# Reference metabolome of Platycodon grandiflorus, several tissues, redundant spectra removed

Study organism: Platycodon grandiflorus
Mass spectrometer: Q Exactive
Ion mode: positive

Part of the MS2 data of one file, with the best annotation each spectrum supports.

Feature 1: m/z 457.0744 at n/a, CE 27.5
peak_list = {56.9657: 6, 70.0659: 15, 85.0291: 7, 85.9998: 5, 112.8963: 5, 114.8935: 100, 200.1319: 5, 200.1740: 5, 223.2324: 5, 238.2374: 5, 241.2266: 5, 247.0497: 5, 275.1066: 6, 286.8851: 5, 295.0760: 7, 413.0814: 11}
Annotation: No confident match or formula.

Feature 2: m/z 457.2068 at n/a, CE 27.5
peak_list = {69.0343: (8, "C4H5O+"), 69.0707: (5, "C5H9+"), 79.0549: (24, "C6H7+"), 81.0342: (9, "C5H5O+"), 81.0706: (63, "C6H9+"), 83.0862: (4, "C6H11+"), 85.0291: (14, "C4H5O2+"), 87.0083: (5, "C3H3O3+"), 93.0704: (11, "C7H9+"), 95.0497: (7, "C6H7O+"), 95.0860: (5, "C7H11+"), 97.0289: (6, "C5H5O2+"), 105.0703: (5, "C8H9+"), 107.0860: (9, "C8H11+"), 109.0288: (8, "C6H5O2+"), 109.0652: (100, "C7H9O+"), 109.1015: (5, "C8H13+"), 119.0857: (5, "C9H11+"), 121.1014: (6, "C9H13+"), 123.1170: (5, "C9H15+"), 127.0392: (12, "C6H7O3+"), 133.1012: (10, "C10H13+"), 135.0804: (7, "C9H11O+"), 149.1325: (6, "C11H17+"), 153.0912: (6, "C9H13O2+"), 173.1326: (7, "C13H17+"), 191.1431: (20, "C13H19O+"), 209.1535: (10, "C13H21O2+")}
Annotation: The ion is C22H33O10+. Estimated probability 0.99.

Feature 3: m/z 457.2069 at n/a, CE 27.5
peak_list = {53.0394: (7, "C4H5+"), 69.0343: (14, "C4H5O+"), 69.0708: (10, "C5H9+"), 79.0550: (26, "C6H7+"), 81.0343: (12, "C5H5O+"), 81.0706: (68, "C6H9+"), 83.0498: (6, "C5H7O+"), 85.0291: (18, "C4H5O2+"), 87.0083: (7, "C3H3O3+"), 93.0705: (13, "C7H9+"), 95.0496: (6, "C6H7O+"), 95.0862: (7, "C7H11+"), 97.0288: (11, "C5H5O2+"), 97.0654: (6, "C6H9O+"), 105.0704: (7, "C8H9+"), 107.0860: (10, "C8H11+"), 109.0287: (8, "C6H5O2+"), 109.0652: (100, "C7H9O+"), 121.1016: (11, "C9H13+"), 123.1171: (10, "C9H15+"), 127.0392: (15, "C6H7O3+"), 133.1012: (8, "C10H13+"), 149.0963: (7, "C10H13O+"), 149.1329: (6, "C11H17+"), 153.0911: (7, "C9H13O2+"), 167.1069: (8, "C10H15O2+"), 191.1432: (22, "C13H19O+"), 209.1537: (17, "C13H21O2+")}
Annotation: The ion is C22H33O10+. Estimated probability 0.99.

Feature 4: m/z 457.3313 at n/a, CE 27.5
peak_list = {67.0551: (32, "C5H7+"), 69.0707: (32, "C5H9+"), 81.0706: (68, "C6H9+"), 91.0548: (31, "C7H7+"), 93.0704: (58, "C7H9+"), 95.0861: (100, "C7H11+"), 105.0703: (71, "C8H9+"), 107.0859: (81, "C8H11+"), 109.1014: (49, "C8H13+"), 119.0858: (86, "C9H11+"), 121.1015: (71, "C9H13+"), 123.1169: (34, "C9H15+"), 133.1012: (65, "C10H13+"), 135.1169: (47, "C10H15+"), 145.1010: (42, "C11H13+"), 147.1170: (47, "C11H15+"), 157.1013: (23, "C12H13+"), 159.1170: (38, "C12H15+"), 161.1327: (31, "C12H17+"), 175.1481: (35, "C13H19+"), 177.1638: 29, 189.1275: (42, "C13H17O+"), 189.1637: (31, "C14H21+"), 191.1795: 32, 201.1637: (26, "C15H21+"), 219.1744: 77, 379.2990: 40, 457.3267: 39}
Annotation: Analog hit: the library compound | CC(C(O)C=CC(C)(C)O)C1CCC2(C)C3C(=O)C=C4C(CCC(O)C4(C)C)C3(C)CCC12C | [M+H]+ | delta -16.0313 | -CH4. That gives C29H44O4 ([M+H]+). The scaffold is a hypothesis.

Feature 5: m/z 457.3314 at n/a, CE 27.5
peak_list = {69.0707: (3, "C5H9+"), 79.0549: (4, "C6H7+"), 81.0706: (8, "C6H9+"), 91.0548: (4, "C7H7+"), 93.0705: (10, "C7H9+"), 95.0862: (9, "C7H11+"), 105.0704: (10, "C8H9+"), 107.0860: (12, "C8H11+"), 109.1016: (7, "C8H13+"), 119.0859: (13, "C9H11+"), 121.1015: (9, "C9H13+"), 131.0857: (4, "C10H11+"), 133.1014: (13, "C10H13+"), 135.1171: (9, "C10H15+"), 145.1013: (8, "C11H13+"), 147.1169: (12, "C11H15+"), 149.1326: (3, "C11H17+"), 159.1171: (8, "C12H15+"), 161.1328: (5, "C12H17+"), 173.1325: (5, "C13H17+"), 177.1275: (3, "C12H17O+"), 189.1278: (4, "C13H17O+"), 189.1639: (10, "C14H21+"), 191.1437: (4, "C13H19O+"), 201.1640: (10, "C15H21+"), 203.1797: (4, "C15H23+"), 379.2997: (3, "C27H39O+ (C2H6O3 lost)"), 457.3309: (100, "C29H45O4+ (precursor)")}
Annotation: The ion is C29H45O4+. Estimated probability 0.99.

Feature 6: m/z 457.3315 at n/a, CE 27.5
peak_list = {67.0551: (8, "C5H7+"), 79.0549: (4, "C6H7+"), 81.0706: (11, "C6H9+"), 91.0548: (6, "C7H7+"), 93.0705: (11, "C7H9+"), 95.0861: (17, "C7H11+"), 105.0704: (13, "C8H9+"), 107.0860: (16, "C8H11+"), 109.1016: (16, "C8H13+"), 119.0859: (15, "C9H11+"), 121.1015: (10, "C9H13+"), 131.0857: (6, "C10H11+"), 133.1014: (9, "C10H13+"), 135.1170: (5, "C10H15+"), 137.0963: (5, "C9H13O+"), 145.1013: (10, "C11H13+"), 147.1170: (7, "C11H15+"), 157.1012: (6, "C12H13+"), 159.1173: (7, "C12H15+"), 161.1327: (5, "C12H17+"), 173.1327: (5, "C13H17+"), 187.1483: (6, "C14H19+"), 203.1432: (17, "C14H19O+"), 205.1591: (9, "C14H21O+"), 409.3101: (100, "C28H41O2+ (CH4O2 lost)"), 410.3138: 11, 421.3113: (5, "C29H41O2+ (2 H2O lost)"), 457.3364: (8, "C29H45O4+ (precursor)")}
Annotation: Likely formula C29H44O4 ([M+H]+, ion C29H45O4+). Estimated probability 0.83.
Ranked candidates for C29H44O4 [M+H]+: CC1(C)CCC2=C(C1)C1=CCC3C4(C)CC(O)C(O)C(C)(CO)C4CCC3(C)C1(C)CC2=O (0.31); C=C(C)C1CC(O)C2(CO)CCC3(C)C(CCC4C5=CC(=O)C(O)C(C)(C)C5CCC43C)C12 (0.04); not listed (0.65)

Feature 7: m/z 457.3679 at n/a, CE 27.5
peak_list = {55.0552: (8, "C4H7+"), 67.0550: (8, "C5H7+"), 69.0707: (19, "C5H9+"), 81.0706: (25, "C6H9+"), 83.0863: (7, "C6H11+"), 93.0704: (8, "C7H9+"), 95.0861: (43, "C7H11+"), 105.0704: (8, "C8H9+"), 107.0860: (18, "C8H11+"), 109.1016: (17, "C8H13+"), 119.0858: (13, "C9H11+"), 121.1015: (15, "C9H13+"), 123.1171: (11, "C9H15+"), 133.1013: (15, "C10H13+"), 135.1170: (8, "C10H15+"), 137.1326: (20, "C10H17+"), 145.1011: (6, "C11H13+"), 147.1168: (7, "C11H15+"), 159.1167: (7, "C12H15+"), 165.0912: (5, "C10H13O2+"), 173.1323: (5, "C13H17+"), 175.1482: (14, "C13H19+"), 243.2107: (17, "C18H27+"), 301.2168: (9, "C20H29O2+"), 411.3618: (26, "C29H47O+ (CH2O2 lost)"), 439.3572: (100, "C30H47O2+ (H2O lost)"), 440.3612: 11, 457.3683: (13, "C30H49O3+ (precursor)")}
Annotation: Likely formula C30H48O3 ([M+H]+, ion C30H49O3+). Estimated probability 0.96.

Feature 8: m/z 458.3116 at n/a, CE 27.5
peak_list = {53.0394: (31, "C4H5+"), 55.0552: (35, "C4H7+"), 67.0551: (77, "C5H7+"), 69.0344: (59, "C4H5O+"), 69.0708: (37, "C5H9+"), 79.0550: (64, "C6H7+"), 81.0341: (93, "C5H5O+"), 81.0706: (85, "C6H9+"), 85.0291: (66, "C4H5O2+"), 91.0548: (71, "C7H7+"), 93.0703: (100, "C7H9+"), 95.0861: (83, "C7H11+"), 97.0291: (58, "C5H5O2+"), 105.0705: (46, "C8H9+"), 107.0860: (53, "C8H11+"), 109.0287: (27, "C6H5O2+"), 109.1018: (56, "C8H13+"), 119.0860: (53, "C9H11+"), 121.1017: (48, "C9H13+"), 123.1171: (22, "C9H15+"), 127.0391: (26, "C6H7O3+"), 131.0854: (37, "C10H11+"), 133.1008: (34, "C10H13+"), 135.1169: (30, "C10H15+"), 145.1012: (40, "C11H13+"), 147.1165: (36, "C11H15+"), 149.1332: (26, "C11H17+"), 159.1161: 34}
Annotation: The ion is C24H44NO7+. Estimated probability 1.00.

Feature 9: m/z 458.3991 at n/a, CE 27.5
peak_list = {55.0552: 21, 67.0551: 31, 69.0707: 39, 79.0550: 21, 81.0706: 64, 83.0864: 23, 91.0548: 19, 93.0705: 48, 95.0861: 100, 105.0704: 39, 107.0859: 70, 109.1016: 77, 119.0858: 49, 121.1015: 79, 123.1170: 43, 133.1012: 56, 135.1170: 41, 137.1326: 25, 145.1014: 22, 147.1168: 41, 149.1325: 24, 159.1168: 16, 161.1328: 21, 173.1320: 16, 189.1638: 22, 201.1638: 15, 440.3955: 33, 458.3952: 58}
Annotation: No annotation.

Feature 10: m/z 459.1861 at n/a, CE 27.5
peak_list = {55.0187: (33, "C3H3O+"), 67.0551: (22, "C5H7+"), 69.0707: (28, "C5H9+"), 81.0706: (62, "C6H9+"), 93.0704: (61, "C7H9+"), 95.0497: (27, "C6H7O+"), 95.0860: (28, "C7H11+"), 97.0653: (30, "C6H9O+"), 105.0703: (40, "C8H9+"), 107.0859: (25, "C8H11+"), 111.0080: (20, "C5H3O3+"), 111.0808: (73, "C7H11O+"), 119.0857: (20, "C9H11+"), 121.0650: (23, "C8H9O+"), 123.1170: (31, "C9H15+"), 133.1012: (21, "C10H13+"), 147.1168: (43, "C11H15+"), 151.1118: (24, "C10H15O+"), 169.1223: (100, "C10H17O2+"), 171.0289: (19, "C7H7O5+"), 175.1118: (30, "C12H15O+"), 193.1224: (43, "C12H17O2+"), 211.1329: (74, "C12H19O3+"), 217.1223: (35, "C14H17O2+"), 229.1434: (22, "C12H21O4+"), 231.0498: (46, "C9H11O7+"), 235.1328: (27, "C14H19O3+"), 253.1434: (22, "C14H21O4+")}
Annotation: Best ion formula, uncertain: C21H31O11+. Estimated probability 0.82.

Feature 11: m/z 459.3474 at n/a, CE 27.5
peak_list = {67.0551: (12, "C5H7+"), 69.0707: (15, "C5H9+"), 79.0550: (12, "C6H7+"), 81.0706: (28, "C6H9+"), 85.0655: (100, "C5H9O+"), 91.0548: (13, "C7H7+"), 93.0705: (17, "C7H9+"), 95.0861: (34, "C7H11+"), 105.0704: (22, "C8H9+"), 107.0860: (45, "C8H11+"), 109.1016: (20, "C8H13+"), 119.0859: (34, "C9H11+"), 121.1015: (23, "C9H13+"), 123.1172: (18, "C9H15+"), 131.0856: (9, "C10H11+"), 133.1014: (28, "C10H13+"), 135.0806: (33, "C9H11O+"), 135.1168: (19, "C10H15+"), 145.1011: (9, "C11H13+"), 147.1170: (20, "C11H15+"), 159.1172: (11, "C12H15+"), 161.1326: (11, "C12H17+"), 175.1484: (9, "C13H19+"), 189.1639: (56, "C14H21+"), 249.1857: (10, "C16H25O2+"), 399.2819: 13, 399.3277: (8, "C27H43O2+ (C2H4O2 lost)"), 459.3474: (11, "C29H47O4+ (precursor)")}
Annotation: The ion is C29H47O4+. Estimated probability 0.99.

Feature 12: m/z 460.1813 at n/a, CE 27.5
peak_list = {53.0395: (8, "C4H5+"), 55.0188: (11, "C3H3O+"), 57.0345: (7, "C3H5O+"), 61.0293: (6, "C2H5O2+"), 69.0343: (36, "C4H5O+"), 71.0500: (5, "C4H7O+"), 73.0291: (7, "C3H5O2+"), 81.0342: (34, "C5H5O+"), 85.0291: (87, "C4H5O2+"), 87.0083: (41, "C3H3O3+"), 97.0290: (35, "C5H5O2+"), 99.0445: (16, "C5H7O2+"), 103.0546: (7, "C8H7+"), 105.0187: (29, "C3H5O4+"), 107.0494: (7, "C7H7O+"), 108.0447: 9, 109.0288: (36, "C6H5O2+"), 126.0553: 7, 127.0392: (60, "C6H7O3+"), 135.0806: (7, "C9H11O+"), 139.0389: (5, "C7H7O3+"), 145.0496: (27, "C6H9O4+"), 154.0625: (35, "C8H10O3+•"), 159.0289: (21, "C6H7O5+"), 163.0755: (28, "C10H11O2+"), 195.1017: (100, "C11H15O3+"), 231.0501: (14, "C9H11O7+"), 248.0762: (7, "C9H14NO7+")}
Annotation: Likely formula C20H26O11 ([M+NH4]+, ion C20H30NO11+). Estimated probability 1.00.
Ranked candidates for C20H26O11 [M+NH4]+: C=CCc1cc(OC)c(OC2OC(COC(=O)CC(=O)O)C(O)C(O)C2O)c(OC)c1 (in silico) (0.11); not listed (0.89)

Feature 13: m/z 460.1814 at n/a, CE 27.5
peak_list = {53.0395: (9, "C4H5+"), 55.0187: (10, "C3H3O+"), 57.0344: (8, "C3H5O+"), 61.0293: (6, "C2H5O2+"), 69.0343: (31, "C4H5O+"), 71.0499: (5, "C4H7O+"), 73.0293: (9, "C3H5O2+"), 81.0342: (32, "C5H5O+"), 85.0291: (86, "C4H5O2+"), 87.0083: (34, "C3H3O3+"), 91.0548: (6, "C7H7+"), 97.0290: (33, "C5H5O2+"), 99.0447: (15, "C5H7O2+"), 105.0188: (22, "C3H5O4+"), 105.0707: (6, "C8H9+"), 107.0496: (42, "C7H7O+"), 108.0449: 12, 109.0289: (31, "C6H5O2+"), 117.0185: (5, "C4H5O4+"), 126.0549: 5, 127.0392: (52, "C6H7O3+"), 135.0805: (15, "C9H11O+"), 145.0496: (23, "C6H9O4+"), 159.0291: (18, "C6H7O5+"), 163.0755: (44, "C10H11O2+"), 167.0706: (14, "C9H11O3+"), 195.1018: (100, "C11H15O3+"), 231.0495: (9, "C9H11O7+")}
Annotation: Likely formula C20H26O11 ([M+NH4]+, ion C20H30NO11+). Estimated probability 0.99.
Ranked candidates for C20H26O11 [M+NH4]+: C=CCc1cc(OC)c(OC2OC(COC(=O)CC(=O)O)C(O)C(O)C2O)c(OC)c1 (in silico) (0.11); not listed (0.89)

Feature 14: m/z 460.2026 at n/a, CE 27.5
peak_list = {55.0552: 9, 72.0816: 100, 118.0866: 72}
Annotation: Not annotated.

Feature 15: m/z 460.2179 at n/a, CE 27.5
peak_list = {55.0187: (17, "C3H3O+"), 57.0344: (25, "C3H5O+"), 61.0293: (20, "C2H5O2+"), 69.0343: (63, "C4H5O+"), 73.0292: (99, "C3H5O2+"), 79.0551: (21, "C6H7+"), 81.0342: (14, "C5H5O+"), 81.0707: (10, "C6H9+"), 85.0291: (100, "C4H5O2+"), 91.0547: (21, "C7H7+"), 93.0341: (49, "C6H5O+"), 93.0704: (15, "C7H9+"), 97.0290: (72, "C5H5O2+"), 105.0704: (16, "C8H9+"), 107.0496: (12, "C7H7O+"), 107.0858: (9, "C8H11+"), 109.0286: (12, "C6H5O2+"), 115.0393: (33, "C5H7O3+"), 121.0655: (11, "C8H9O+"), 127.0393: (33, "C6H7O3+"), 133.0498: (35, "C5H9O4+"), 145.0496: (37, "C6H9O4+"), 149.0962: (96, "C10H13O+"), 163.0603: (9, "C6H11O5+"), 191.1064: (29, "C12H15O2+"), 214.1802: (39, "C12H24NO2+"), 375.1991: 18, 417.2096: 45}
Annotation: The ion is C21H34NO10+. Class: Fatty Acyls. Estimated probability 1.00.

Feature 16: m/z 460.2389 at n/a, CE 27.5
peak_list = {57.0344: (10, "C3H5O+"), 59.0500: (71, "C3H7O+"), 61.0293: (7, "C2H5O2+"), 69.0343: (17, "C4H5O+"), 72.0816: 6, 73.0292: (31, "C3H5O2+"), 73.0656: (99, "C4H9O+"), 85.0291: (38, "C4H5O2+"), 86.0971: 19, 97.0290: (23, "C5H5O2+"), 115.0393: (10, "C5H7O3+"), 117.0912: (16, "C6H13O2+"), 127.0391: (10, "C6H7O3+"), 131.1068: (13, "C7H15O2+"), 133.0496: (12, "C5H9O4+"), 145.0497: (11, "C6H9O4+"), 149.1173: (100, "C7H17O3+")}
Annotation: Likely formula C18H34O12 ([M+NH4]+, ion C18H38NO12+). Estimated probability 0.99.

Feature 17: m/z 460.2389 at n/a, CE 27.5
peak_list = {57.0344: (10, "C3H5O+"), 59.0500: (71, "C3H7O+"), 61.0293: (7, "C2H5O2+"), 69.0343: (17, "C4H5O+"), 72.0816: 6, 73.0292: (31, "C3H5O2+"), 73.0656: (99, "C4H9O+"), 85.0291: (38, "C4H5O2+"), 86.0971: 19, 97.0290: (23, "C5H5O2+"), 115.0393: (10, "C5H7O3+"), 117.0912: (16, "C6H13O2+"), 127.0391: (10, "C6H7O3+"), 131.1068: (13, "C7H15O2+"), 133.0496: (12, "C5H9O4+"), 145.0497: (11, "C6H9O4+"), 149.1173: (100, "C7H17O3+")}
Annotation: Likely formula C18H34O12 ([M+NH4]+, ion C18H38NO12+). Estimated probability 0.99.

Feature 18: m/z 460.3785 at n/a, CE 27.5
peak_list = {67.0551: (28, "C5H7+"), 81.0705: (54, "C6H9+"), 85.0655: (100, "C5H9O+"), 93.0703: (35, "C7H9+"), 95.0861: (67, "C7H11+"), 105.0704: (48, "C8H9+"), 107.0860: (54, "C8H11+"), 109.1016: (55, "C8H13+"), 119.0859: (60, "C9H11+"), 121.1015: (48, "C9H13+"), 123.1172: (21, "C9H15+"), 133.1012: (39, "C10H13+"), 135.1171: (25, "C10H15+"), 145.1013: (51, "C11H13+"), 147.1166: (30, "C11H15+"), 159.1169: (42, "C12H15+"), 161.1326: (31, "C12H17+"), 173.1325: (32, "C13H17+"), 175.1487: (21, "C13H19+"), 187.1479: (33, "C14H19+"), 193.1593: (24, "C13H21O+"), 201.1639: (36, "C15H21+"), 205.1591: (29, "C14H21O+"), 215.1799: (20, "C16H23+"), 219.1748: (20, "C15H23O+"), 407.3307: (35, "C29H43O+ (2 H2O + NH3 lost)"), 425.3415: (41, "C29H45O2+ (H2O + NH3 lost)"), 443.3532: (21, "C29H47O3+ (NH3 lost)")}
Annotation: The ion is C29H50NO3+. Estimated probability 1.00.

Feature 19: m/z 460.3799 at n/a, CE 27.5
peak_list = {67.0550: (20, "C5H7+"), 69.0707: (33, "C5H9+"), 81.0705: (49, "C6H9+"), 93.0704: (32, "C7H9+"), 95.0861: (72, "C7H11+"), 105.0704: (27, "C8H9+"), 107.0860: (57, "C8H11+"), 109.1016: (51, "C8H13+"), 119.0856: (34, "C9H11+"), 121.1015: (100, "C9H13+"), 123.1171: (52, "C9H15+"), 133.1013: (39, "C10H13+"), 135.1172: (35, "C10H15+"), 137.1328: (31, "C10H17+"), 145.1012: (27, "C11H13+"), 147.1166: (27, "C11H15+"), 149.1329: (18, "C11H17+"), 159.1169: (21, "C12H15+"), 161.1324: (16, "C12H17+"), 173.1327: (16, "C13H17+"), 181.1218: (19, "C11H17O2+"), 201.1638: (17, "C15H21+"), 243.2118: (15, "C18H27+"), 269.2257: 36, 287.2008: (18, "C19H27O2+"), 305.2109: (23, "C19H29O3+"), 425.3416: (92, "C29H45O2+ (H2O + NH3 lost)"), 443.3524: (29, "C29H47O3+ (NH3 lost)")}
Annotation: Likely formula C29H46O3 ([M+NH4]+, ion C29H50NO3+). Estimated probability 0.93.

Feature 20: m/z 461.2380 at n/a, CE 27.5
peak_list = {55.0187: (14, "C3H3O+"), 55.0552: (22, "C4H7+"), 69.0343: (62, "C4H5O+"), 69.0707: (44, "C5H9+"), 81.0342: (55, "C5H5O+"), 81.0706: (25, "C6H9+"), 85.0291: (100, "C4H5O2+"), 85.0655: (16, "C5H9O+"), 87.0083: (38, "C3H3O3+"), 95.0861: (39, "C7H11+"), 97.0289: (34, "C5H5O2+"), 99.0445: (19, "C5H7O2+"), 99.0810: (25, "C6H11O+"), 105.0188: (25, "C3H5O4+"), 107.0859: (20, "C8H11+"), 109.0288: (56, "C6H5O2+"), 109.1015: (16, "C8H13+"), 121.1015: (25, "C9H13+"), 127.0392: (86, "C6H7O3+"), 135.1170: (15, "C10H15+"), 137.1326: (16, "C10H17+"), 145.0496: (25, "C6H9O4+"), 153.1274: (18, "C10H17O+"), 159.0289: (32, "C6H7O5+"), 177.1639: (63, "C13H21+"), 195.1744: (56, "C13H23O+"), 213.1850: (40, "C13H25O2+"), 231.0496: (18, "C9H11O7+")}
Annotation: The ion is C22H37O10+. Estimated probability 0.99.

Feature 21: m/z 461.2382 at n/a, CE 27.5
peak_list = {55.0551: (19, "C4H7+"), 69.0344: (50, "C4H5O+"), 69.0707: (35, "C5H9+"), 81.0342: (41, "C5H5O+"), 81.0707: (22, "C6H9+"), 83.0499: (14, "C5H7O+"), 85.0291: (100, "C4H5O2+"), 85.0655: (13, "C5H9O+"), 87.0084: (34, "C3H3O3+"), 95.0861: (30, "C7H11+"), 97.0290: (26, "C5H5O2+"), 99.0446: (17, "C5H7O2+"), 99.0810: (20, "C6H11O+"), 105.0187: (25, "C3H5O4+"), 107.0860: (19, "C8H11+"), 109.0289: (40, "C6H5O2+"), 109.1016: (15, "C8H13+"), 111.1173: (12, "C8H15+"), 121.1015: (22, "C9H13+"), 127.0392: (78, "C6H7O3+"), 137.1326: (16, "C10H17+"), 145.0496: (23, "C6H9O4+"), 153.1275: (15, "C10H17O+"), 159.0292: (18, "C6H7O5+"), 177.1640: (55, "C13H21+"), 195.1746: (63, "C13H23O+"), 213.1850: (42, "C13H25O2+"), 231.0500: (15, "C9H11O7+")}
Annotation: The ion is C22H37O10+. Estimated probability 0.99.

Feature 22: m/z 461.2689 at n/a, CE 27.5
peak_list = {55.0552: (4, "C4H7+"), 67.0551: (7, "C5H7+"), 81.0706: (6, "C6H9+"), 83.0498: (8, "C5H7O+"), 91.0547: (6, "C7H7+"), 93.0705: (10, "C7H9+"), 95.0861: (12, "C7H11+"), 105.0705: (7, "C8H9+"), 107.0860: (10, "C8H11+"), 109.1018: (4, "C8H13+"), 119.0859: (12, "C9H11+"), 121.1015: (5, "C9H13+"), 131.0862: (5, "C10H11+"), 133.1013: (8, "C10H13+"), 155.0857: (39, "C12H11+"), 157.1014: (5, "C12H13+"), 167.0858: (6, "C13H11+"), 171.1170: (5, "C13H15+"), 179.0858: (5, "C14H11+"), 195.0809: (7, "C14H11O+"), 195.1168: (5, "C15H15+"), 207.1175: (9, "C16H15+"), 209.1328: (11, "C16H17+"), 221.1331: (5, "C17H17+"), 255.1382: (19, "C17H19O2+"), 267.1388: (8, "C18H19O2+"), 443.2582: (11, "C30H35O3+ (H2O lost)"), 461.2688: (100, "C30H37O4+ (precursor)")}
Annotation: The ion is C30H37O4+. Estimated probability 0.99.
